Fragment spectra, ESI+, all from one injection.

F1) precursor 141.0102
53.039 19 C4H5+
70.101 3
77.039 29 C6H5+
82.014 4
92.941 3
95.049 51
100.024 22
105.045 61
106.998 3
112.966 3
113.015 100 C6H6Cl+
141.010 53 C7H6ClO+ (precursor)
Identity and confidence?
Ion C7H6ClO+, likely [M+H]+ of C7H5ClO; structure open. Class: Benzene and substituted derivatives. Confidence 1.00. tR 6.7 min.
Possible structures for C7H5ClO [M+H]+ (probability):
  4-Chlorobenzaldehyde, O=Cc1ccc(Cl)cc1, p=24%
  2-Chlorobenzaldehyde, O=Cc1ccccc1Cl, p=13%
  3-chlorobenzaldehyde, O=Cc1cccc(Cl)c1, p=10%
  not listed, p=53%

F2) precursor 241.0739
118.065 15 C8H8N+
119.073 30 C8H9N+•
137.015 3
141.010 4
154.042 100 C8H9ClN+
183.021 6 C9H8ClO2+
200.048 61 C9H11ClNO2+
Identity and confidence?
Ion formula C11H14ClN2O2+; adduct and structure open. Class: Carboxylic acids and derivatives. Confidence 0.99. tR 6.7 min.

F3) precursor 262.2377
57.070 3 C4H9+
58.065 1 C3H8N+
70.065 9 C4H8N+
71.086 1 C5H11+
88.076 11 C4H10NO+
102.092 5 C5H12NO+
170.845 1
200.201 10 C12H26NO+
262.238 100 C14H32NO3+ (precursor)
Identity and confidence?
Ion formula C14H32NO3+; adduct and structure open. Class: Organonitrogen compounds. Confidence 1.00. tR 14.9 min.

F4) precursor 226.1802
55.055 17 C4H7+
57.070 10 C4H9+
69.070 10 C5H9+
79.055 4 C6H7+
81.070 13 C6H9+
83.086 12 C6H11+
91.077 2
93.070 4 C7H9+
95.086 8 C7H11+
97.101 3 C7H13+
107.086 8 C8H11+
114.092 3 C6H12NO+
121.102 2 C9H13+
142.986 2
163.148 12 C12H19+
173.133 4
180.175 32 C12H22N+
181.159 4 C12H21O+
198.186 4
208.170 8
222.951 2
226.181 100 C13H24NO2+ (precursor)
Annotation?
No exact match. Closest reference: FA 13:1;O2 ([M+H-H2O]+ 227.1642), shifted by -0.9840 (+HN -O). Ion formula C13H24NO2+. The scaffold is a hypothesis. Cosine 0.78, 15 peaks. tR 16.3 min.

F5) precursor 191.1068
79.054 2
91.054 27 C7H7+
93.070 2
103.055 3 C8H7+
104.062 2
105.070 30 C8H9+
105.963 2
115.055 3 C9H7+
117.070 29 C9H9+
118.078 2
119.086 76 C9H11+
128.062 2
129.070 3
130.078 10 C10H10+•
131.086 8 C10H11+
145.101 17 C11H13+
147.117 10 C11H15+
149.060 2
173.096 53 C12H13O+
191.107 100 C12H15O2+ (precursor)
Best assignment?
Ion C12H15O2+, likely [M+H]+ of C12H14O2; structure open. Confidence 0.85. tR 16.3 min.

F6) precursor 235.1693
59.050 10 C3H7O+
69.070 6 C5H9+
109.065 26 C7H9O+
161.096 30 C11H13O+
174.819 6
217.159 27 C15H21O+
235.170 100 C15H23O2+ (precursor)
What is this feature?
Ion formula C15H23O2+; adduct and structure open. Confidence 0.99. tR 16.4 min.

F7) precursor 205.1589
64.889 6
74.911 7
85.043 6
91.054 9 C7H7+
131.086 78 C10H11+
143.086 15 C11H11+
149.024 9
149.132 8 C11H17+
159.117 100 C12H15+
187.149 65 C14H19+
205.159 29 C14H21O+ (precursor)
Best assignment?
Ion formula C14H21O+; adduct and structure open. Confidence 1.00. tR 16.4 min.

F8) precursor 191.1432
79.054 6 C6H7+
91.054 22 C7H7+
93.070 13 C7H9+
105.070 32 C8H9+
107.086 10 C8H11+
117.070 8 C9H9+
119.086 14 C9H11+
121.101 5 C9H13+
128.062 3
129.070 14 C10H9+
130.078 3
131.086 79 C10H11+
133.101 64 C10H13+
135.117 3
143.086 18 C11H11+
144.094 8
145.101 34 C11H13+
158.109 9
161.133 16 C12H17+
163.112 15 C11H15O+
173.133 100 C13H17+
191.143 27 C13H19O+ (precursor)
What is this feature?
Ion formula C13H19O+; adduct and structure open. Confidence 1.00. tR 16.6 min.

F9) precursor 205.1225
91.054 25 C7H7+
105.070 43 C8H9+
115.054 7 C9H7+
117.070 15 C9H9+
119.086 28 C9H11+
129.070 7 C10H9+
130.078 5
131.086 55 C10H11+
133.101 53 C10H13+
143.086 13 C11H11+
144.093 4
145.064 5 C10H9O+
145.101 16 C11H13+
149.024 15
159.081 24 C11H11O+
159.117 56 C12H15+
161.132 3 C12H17+
163.075 16 C10H11O2+
177.091 31 C11H13O2+
187.112 24 C13H15O+
187.148 27
205.123 100 C13H17O2+ (precursor)
What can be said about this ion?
Ion formula C13H17O2+; adduct and structure open. Confidence 1.00. tR 16.7 min.

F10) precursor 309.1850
55.018 3
91.055 23 C7H7+
97.913 3
105.070 24 C8H9+
119.086 22 C9H11+
128.062 3
131.086 100 C10H11+
143.086 24 C11H11+
147.081 3
161.096 81 C11H13O+
Identity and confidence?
Ion C21H25O2+, likely [M+H]+ of C21H24O2; structure open. Confidence 0.70. tR 16.8 min.

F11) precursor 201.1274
58.055 3
86.097 3
91.054 5 C7H7+
105.070 6 C8H9+
115.055 5 C9H7+
116.062 3
117.070 26 C9H9+
127.072 3
128.062 3
128.144 20
129.070 21 C10H9+
130.078 5 C10H10+•
131.086 12 C10H11+
143.086 5 C11H11+
144.093 6 C11H12+•
145.101 37 C11H13+
155.086 4 C12H11+
159.117 12 C12H15+
173.133 16 C13H17+
201.128 100 C14H17O+ (precursor)
What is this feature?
Ion formula C14H17O+; adduct and structure open. Confidence 0.99. tR 16.9 min.

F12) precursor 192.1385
54.018 1
58.029 37 C2H4NO+
69.005 1
79.054 14 C6H7+
82.014 2
86.993 3
100.025 4
105.003 3
105.070 5 C8H9+
107.086 14 C8H11+
110.009 1
119.049 3 C8H7O+
128.020 19
135.117 20 C10H15+
146.030 4
150.128 2 C10H16N+
150.979 1
151.035 2
160.121 2
161.096 9 C11H13O+
164.854 1
192.139 100 C12H18NO+ (precursor)
Which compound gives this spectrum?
Ion C12H18NO+, likely [M+H]+ of C12H17NO; structure open. Class: Benzene and substituted derivatives. Confidence 0.97. tR 17.0 min.
Possible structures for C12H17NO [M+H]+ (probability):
  3,4-diethyl-N-methylbenzamide, CCc1ccc(C(=O)NC)cc1CC, p=8%
  3,5-diethyl-N-methylbenzamide, CCc1cc(CC)cc(C(=O)NC)c1, p=6%
  not listed, p=86%

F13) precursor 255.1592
57.070 14 C4H9+
107.086 3
109.102 6 C8H13+
111.081 3
163.193 3
191.143 3
195.138 100 C12H19O2+
255.159 26 C14H23O4+ (precursor)
Which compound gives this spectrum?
Ion C14H23O4+, likely [M+H]+ of C14H22O4; structure open. Confidence 0.86. tR 17.0 min.

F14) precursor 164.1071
100.024 14
117.057 20 C8H7N+•
118.065 30 C8H8N+
122.097 31 C8H12N+
124.983 3
146.097 100 C10H12N+
164.107 91 C10H14NO+ (precursor)
What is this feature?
Ion C10H14NO+, likely [M+H]+ of C10H13NO; structure open. Confidence 0.98. tR 17.0 min.

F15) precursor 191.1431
50.972 5
61.911 5
105.070 10 C8H9+
113.039 6
119.086 21 C9H11+
129.070 29 C10H9+
131.086 35 C10H11+
144.094 27 C11H12+•
149.096 7 C10H13O+
159.117 100 C12H15+
191.143 31 C13H19O+ (precursor)
Which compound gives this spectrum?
Ion formula C13H19O+; adduct and structure open. Class: Benzene and substituted derivatives. Confidence 1.00. tR 17.0 min.

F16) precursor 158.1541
53.002 1
57.070 13 C4H9+
102.092 34 C5H12NO+
107.070 1
158.154 100 C9H20NO+ (precursor)
What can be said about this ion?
Ion C9H20NO+, likely [M+H]+ of C9H19NO; structure open. Confidence 0.92. tR 17.1 min.
Possible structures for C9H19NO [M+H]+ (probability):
  N,N-dibutylformamide, CCCCN(C=O)CCCC, p=30%
  N-tert-butyl-2,2-dimethylpropanamide, CC(C)(C)NC(=O)C(C)(C)C, p=6%
  not listed, p=64%

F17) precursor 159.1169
57.034 6
76.933 9
91.054 27 C7H7+
94.944 6
105.070 25 C8H9+
115.054 9 C9H7+
117.070 12 C9H9+
119.086 37 C9H11+
128.062 12
129.070 94 C10H9+
130.078 18 C10H10+•
131.086 50 C10H11+
143.085 7 C11H11+
143.986 5
144.093 86 C11H12+•
159.117 100 C12H15+ (precursor)
Identity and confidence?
Ion formula C12H15+; adduct and structure open. Confidence 1.00. tR 17.1 min.

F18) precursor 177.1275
91.054 14 C7H7+
93.070 9 C7H9+
105.070 15 C8H9+
107.086 6 C8H11+
115.055 4
117.070 9 C9H9+
119.086 21 C9H11+
121.101 5 C9H13+
128.062 4
129.070 27 C10H9+
130.078 5
131.086 30 C10H11+
143.085 3
144.093 32 C11H12+•
149.133 4 C11H17+
157.101 4
159.082 2
159.117 100 C12H15+
177.128 21 C12H17O+ (precursor)
What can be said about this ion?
Ion C12H17O+, likely [M+H]+ of C12H16O; structure open. Confidence 0.72. tR 17.1 min.

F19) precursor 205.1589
57.070 3
91.054 11 C7H7+
93.070 71 C7H9+
105.070 10 C8H9+
113.964 3
117.070 3
119.086 18 C9H11+
121.101 62 C9H13+
129.070 6
131.086 35 C10H11+
133.101 3
143.086 18 C11H11+
145.101 3
147.117 3
149.024 4
149.133 100 C11H17+
158.109 7
159.117 40 C12H15+
175.148 23 C13H19+
177.164 16 C13H21+
187.148 59 C14H19+
205.159 68 C14H21O+ (precursor)
Identity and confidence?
Ion formula C14H21O+; adduct and structure open. Confidence 1.00. tR 17.1 min.

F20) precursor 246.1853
93.070 25 C7H9+
121.101 20 C9H13+
131.086 10 C10H11+
149.133 28 C11H17+
159.117 10 C12H15+
177.164 6 C13H21+
187.148 12 C14H19+
205.159 100 C14H21O+
Annotation?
Ion formula C16H24NO+; adduct and structure open. Confidence 0.93. tR 17.2 min.

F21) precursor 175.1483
51.057 5
59.991 6
85.002 5
105.070 10 C8H9+
119.086 88 C9H11+
129.850 6
131.085 6 C10H11+
133.102 12 C10H13+
147.117 54 C11H15+
166.106 6
173.132 7
175.148 100 C13H19+ (precursor)
Identity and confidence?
Ion formula C13H19+; adduct and structure open. Confidence 1.00. tR 17.2 min.

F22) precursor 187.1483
55.055 2
88.022 8
91.055 2
105.070 3 C8H9+
106.027 2
114.116 2
116.952 2
117.070 6 C9H9+
118.967 10
119.975 9
128.062 3
129.070 2
131.086 34 C10H11+
133.002 2
143.086 16 C11H11+
144.094 3
145.101 4 C11H13+
157.101 4 C12H13+
158.109 10 C12H14+•
159.117 66 C12H15+
187.148 100 C14H19+ (precursor)
Identity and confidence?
Ion formula C14H19+; adduct and structure open. Confidence 0.99. tR 17.2 min.

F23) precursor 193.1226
57.070 34 C4H9+
109.064 5 C7H9O+
136.145 4
137.060 18 C8H9O2+
193.123 100 C12H17O2+ (precursor)
Best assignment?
Ion C12H17O2+, likely [M+H]+ of C12H16O2; structure open. Class: Benzene and substituted derivatives. Confidence 0.97. tR 17.3 min.
Possible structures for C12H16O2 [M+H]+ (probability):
  3-tert-butyl-4-methoxybenzaldehyde, COc1ccc(C=O)cc1C(C)(C)C, p=10%
  5-tert-butyl-2-methoxybenzaldehyde, COc1ccc(C(C)(C)C)cc1C=O, p=5%
  not listed, p=85%

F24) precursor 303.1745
50.990 2
75.109 2
108.998 3
123.048 3
216.094 3 C17H12+•
229.101 10 C18H13+
230.110 12 C18H14+•
243.118 10 C19H15+
244.125 16 C19H16+•
245.133 6 C19H17+
255.117 3 C20H15+
259.148 13 C20H19+
283.959 2
285.164 5 C22H21+
303.175 100 C22H23O+ (precursor)
What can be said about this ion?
Ion formula C22H23O+; adduct and structure open. Confidence 0.98. tR 17.3 min.

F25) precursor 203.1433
55.018 1
91.054 5 C7H7+
105.070 5 C8H9+
117.070 2 C9H9+
119.086 31 C9H11+
131.086 4 C10H11+
133.102 6 C10H13+
142.078 2
145.102 6 C11H13+
147.081 1 C10H11O+
147.117 11 C11H15+
156.093 2
159.081 5 C11H11O+
159.117 1 C12H15+
161.133 8 C12H17+
173.097 1
174.104 10 C12H14O+•
175.112 7 C12H15O+
175.149 6 C13H19+
185.133 6 C14H17+
187.112 6 C13H15O+
203.143 100 C14H19O+ (precursor)
Annotation?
Ion formula C14H19O+; adduct and structure open. Confidence 1.00. tR 17.3 min.

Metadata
Source: Camellia sinensis
Mass spectrometer: Thermo Q-Exactive Focus
Sample: material: dark tea leaves
Study: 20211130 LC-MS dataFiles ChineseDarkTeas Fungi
Tags: Chinese dark teas, fungi
